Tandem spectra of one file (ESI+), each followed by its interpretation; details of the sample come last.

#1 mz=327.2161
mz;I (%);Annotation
55.0545;15;C4H7+
59.0493;12;C3H7O+
67.0544;18;C5H7+
69.0699;13;C5H9+
81.0699;32;C6H9+
83.0855;18;C6H11+
93.0698;100;C7H9+
95.0855;40;C7H11+
97.1012;20;C7H13+
98.9841;83;
99.0440;26;C5H7O2+
99.0804;16;C6H11O+
107.0854;23;C8H11+
109.1012;20;C8H13+
111.0804;31;C7H11O+
121.1011;41;
123.0804;17;C8H11O+
125.0960;34;
133.0646;15;C9H9O+
137.0596;45;C8H9O2+
139.1117;38;C9H15O+
151.0753;13;C9H11O2+
153.0907;14;C9H13O2+
163.0751;21;C10H11O2+
174.9920;19;
189.1118;20;C9H17O4+
291.1952;40;C18H27O3+ (2 H2O lost)
309.2047;25;
Call: Likely formula C18H30O5 ([M+H]+, ion C18H31O5+). RT = 329 s

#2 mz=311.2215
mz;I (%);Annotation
67.0543;26;C5H7+
71.0492;34;C4H7O+
71.0855;32;C5H11+
81.0698;33;C6H9+
83.0855;26;C6H11+
93.0699;41;C7H9+
95.0854;54;C7H11+
99.0440;40;C5H7O2+
99.0804;42;C6H11O+
107.0491;22;C7H7O+
107.0855;32;C8H11+
109.1012;46;C8H13+
111.0805;23;C7H11O+
119.0854;24;C9H11+
121.1011;24;
123.0803;24;C8H11O+
125.0960;32;
127.1117;73;
133.1011;29;
137.0960;29;C9H13O+
139.1117;23;
151.1117;23;C10H15O+
155.1065;100;C9H15O2+
165.1273;32;C11H17O+
251.2006;25;
275.2003;60;C18H27O2+ (2 H2O lost)
293.2104;76;C18H29O3+ (H2O lost)
311.2216;28;C18H31O4+ (precursor)
Call: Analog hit: 8-hydroxy-8-(3-octyloxiran-2-yl)octanoic acid | CCCCCCCCC1OC1C(O)CCCCCCC(=O)O | [M+H-H2O]+ | delta +13.9793 | +O -H2. That gives C18H31O4+. The scaffold is a hypothesis. RT = 327 s

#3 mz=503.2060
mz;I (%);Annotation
81.0698;23;C6H9+
93.0699;22;C7H9+
95.0855;23;C7H11+
97.0649;17;C6H9O+
99.0441;19;C5H7O2+
107.0490;38;C7H7O+
107.0855;26;C8H11+
109.0648;17;C7H9O+
109.1010;16;C8H13+
123.0804;18;C8H11O+
125.0962;27;
133.0647;21;C9H9O+
149.0962;16;C10H13O+
163.0389;38;C9H7O3+
167.0703;43;C9H11O3+
177.0552;17;C10H9O3+
179.0702;21;C10H11O3+
191.0700;31;C11H11O3+
192.0778;31;C11H12O3+•
195.0648;19;C10H11O4+
251.0701;20;C16H11O3+
265.1222;60;C18H17O2+
293.1167;100;C19H17O3+
317.1717;43;
445.2950;30;
453.1707;18;C29H25O5+ (CH6O2 lost)
473.1951;34;C29H29O6+ (CH2O lost)
485.1959;22;C30H29O6+ (H2O lost)
Call: Ion formula probably C30H31O7+. RT = 328 s

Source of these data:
Source given for the study: built environment
Mass spectrometer: Q Exactive
Sample: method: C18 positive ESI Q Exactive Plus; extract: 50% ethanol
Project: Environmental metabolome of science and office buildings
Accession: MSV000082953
